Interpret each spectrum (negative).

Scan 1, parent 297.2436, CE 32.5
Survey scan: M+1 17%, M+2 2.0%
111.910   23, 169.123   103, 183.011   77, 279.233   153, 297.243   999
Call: The ion is C18H33O3-. Class: Fatty Acyls. Confidence 1.00. tR 1.6 min.
Fragment ions: 169.123: C10H17O2- (C8H16O lost) | 279.233: C18H31O2- (H2O lost) | 297.243: C18H33O3- precursor

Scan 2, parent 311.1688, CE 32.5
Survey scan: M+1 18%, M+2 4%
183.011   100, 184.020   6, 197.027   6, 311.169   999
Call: Likely formula C17H28O3S ([M-H]-, ion C17H27O3S-). Confidence 0.99. tR 1.7 min.
Fragment ions: 183.011: C8H7O3S- (C9H20 lost) | 197.027: C9H9O3S- (C8H18 lost) | 311.169: C17H27O3S- precursor
Structure candidates for C17H28O3S [M-H]-, most likely first: 4-undecan-3-ylbenzenesulfonic acid, CCCCCCCCC(CC)c1ccc(S(=O)(=O)O)cc1, p=0.13 | 4-undecan-6-ylbenzenesulfonic acid, CCCCCC(CCCCC)c1ccc(S(=O)(=O)O)cc1, p=0.11 | C11-LAS, CCCCCCC(CCCC)c1ccc(S(=O)(=O)O)cc1, p=0.07 | 4-undecan-2-ylbenzenesulfonic acid, CCCCCCCCCC(C)c1ccc(S(=O)(=O)O)cc1, p=0.07 | something else, p=0.62

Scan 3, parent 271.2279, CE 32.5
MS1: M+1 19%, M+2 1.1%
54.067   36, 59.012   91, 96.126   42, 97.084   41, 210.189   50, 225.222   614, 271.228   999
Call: The ion is C16H31O3-. Confidence 1.00. tR 1.8 min.
Fragment ions: 225.222: C15H29O- (CH2O2 lost) | 271.228: C16H31O3- precursor

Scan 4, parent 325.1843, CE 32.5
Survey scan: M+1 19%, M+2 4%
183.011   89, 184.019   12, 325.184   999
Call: Likely formula C18H30O3S ([M-H]-, ion C18H29O3S-). Class: Benzene and substituted derivatives. Confidence 0.99. tR 1.9 min.
Fragment ions: 183.011: C8H7O3S- (C10H22 lost) | 184.019: C8H8O3S-• | 325.184: C18H29O3S- precursor
Structure candidates for C18H30O3S [M-H]-, most likely first: 4-dodecan-3-ylbenzenesulfonic acid, CCCCCCCCCC(CC)c1ccc(S(=O)(=O)O)cc1, p=0.09 | 4-dodecan-6-ylbenzenesulfonic acid, CCCCCCC(CCCCC)c1ccc(S(=O)(=O)O)cc1, p=0.09 | 4-dodecan-2-ylbenzenesulfonic acid, CCCCCCCCCCC(C)c1ccc(S(=O)(=O)O)cc1, p=0.06 | Dodecylbenzenesulfonic acid, CCCCCCCCCCCCc1ccc(S(=O)(=O)O)cc1, p=0.05 | something else, p=0.71

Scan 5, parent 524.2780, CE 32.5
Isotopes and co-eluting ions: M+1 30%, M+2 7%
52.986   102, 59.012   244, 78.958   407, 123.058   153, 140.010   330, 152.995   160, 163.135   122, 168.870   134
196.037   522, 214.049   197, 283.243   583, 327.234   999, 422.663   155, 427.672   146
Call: LPE 22:6, C27H44NO7P, [M-H]-; lysophosphatidylethanolamine by its class-specific fragments. Double-bond position and branching are not determined. tR 2.0 min.
Fragment ions: 152.995: C3H6O5P- | 163.135: C8H19O3- | 196.037: C5H11NO5P- | 214.049: C5H13NO6P- | 283.243: C21H31-

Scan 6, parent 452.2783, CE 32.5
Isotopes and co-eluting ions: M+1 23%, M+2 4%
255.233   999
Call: Lipid: LPE 16:0 (C21H44NO7P, [M-H]-). tR 2.1 min.
Fragment ions: 255.233: C16H31O2- (C5H12NO5P lost)

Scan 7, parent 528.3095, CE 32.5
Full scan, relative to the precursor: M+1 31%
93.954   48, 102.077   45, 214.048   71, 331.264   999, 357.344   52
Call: Fragments are those of a lysophosphatidylethanolamine. Mass fits LPE 22:4, C27H48NO7P, as [M-H]-. tR 2.2 min.
Fragment ions: 214.048: C5H13NO6P- | 331.264: C22H35O2- (C5H12NO5P lost)

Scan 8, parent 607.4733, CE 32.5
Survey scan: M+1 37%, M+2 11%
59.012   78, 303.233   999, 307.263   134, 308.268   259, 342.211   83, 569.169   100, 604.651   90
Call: The ion is C40H63O4-. Confidence 0.97. tR 2.3 min.
Fragment ions: 303.233: C20H31O2- | 307.263: C20H35O2-

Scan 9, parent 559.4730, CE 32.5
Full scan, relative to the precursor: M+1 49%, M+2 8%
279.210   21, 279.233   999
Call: The ion is C36H63O4-. Confidence 0.98. tR 2.3 min.
Fragment ions: 279.233: C18H31O2-

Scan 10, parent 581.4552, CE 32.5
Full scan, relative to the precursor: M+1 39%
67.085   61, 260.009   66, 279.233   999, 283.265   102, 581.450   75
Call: The ion is C36H62NaO4-. This ion alone may not settle the call. Confidence 0.96. tR 2.3 min.
Fragment ions: 279.233: C18H31O2- | 581.450: C36H62NaO4- precursor

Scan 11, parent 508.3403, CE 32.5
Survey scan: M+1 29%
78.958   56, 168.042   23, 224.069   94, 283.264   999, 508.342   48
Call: Likely formula C25H52NO7P ([M-H]-, ion C25H51NO7P-). Confidence 0.99. tR 2.4 min.
Fragment ions: 224.069: C7H15NO5P- | 283.264: C18H35O2- | 508.342: C25H51NO7P- precursor
Structure candidates for C25H52NO7P [M-H]-, most likely first: CCCCCCCCCCCCCCCCCC(=O)OCC(O)COP(=O)(O)OCCN(C)C, p=0.47 | something else, p=0.53

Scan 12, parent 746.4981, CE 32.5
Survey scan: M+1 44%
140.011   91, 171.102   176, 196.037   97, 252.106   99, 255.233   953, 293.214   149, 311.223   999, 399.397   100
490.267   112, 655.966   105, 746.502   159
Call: Likely formula C39H74NO10P ([M-H]-, ion C39H73NO10P-). Class: Glycerophospholipids. Confidence 0.97. tR 2.7 min.
Fragment ions: 140.011: C2H7NO4P- | 171.102: C9H15O3- | 196.037: C5H11NO5P- | 255.233: C16H31O2- | 293.214: C21H27N-• | 311.223: C18H31O4- | 746.502: C39H73NO10P- precursor

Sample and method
Sample origin: Homo sapiens
Mass spectrometer: Thermo Q Exactive Orbitrap
Extract: methanol
Material: whole blood
Clinical group: maple syrup urine disease
Method: reversed-phase C18, negative mode
Run details: sample source: Whole blood; chromatography: Reversed phase; Phenomenex Kinetex C18 (30 x 2.1mm,1.7um)
Data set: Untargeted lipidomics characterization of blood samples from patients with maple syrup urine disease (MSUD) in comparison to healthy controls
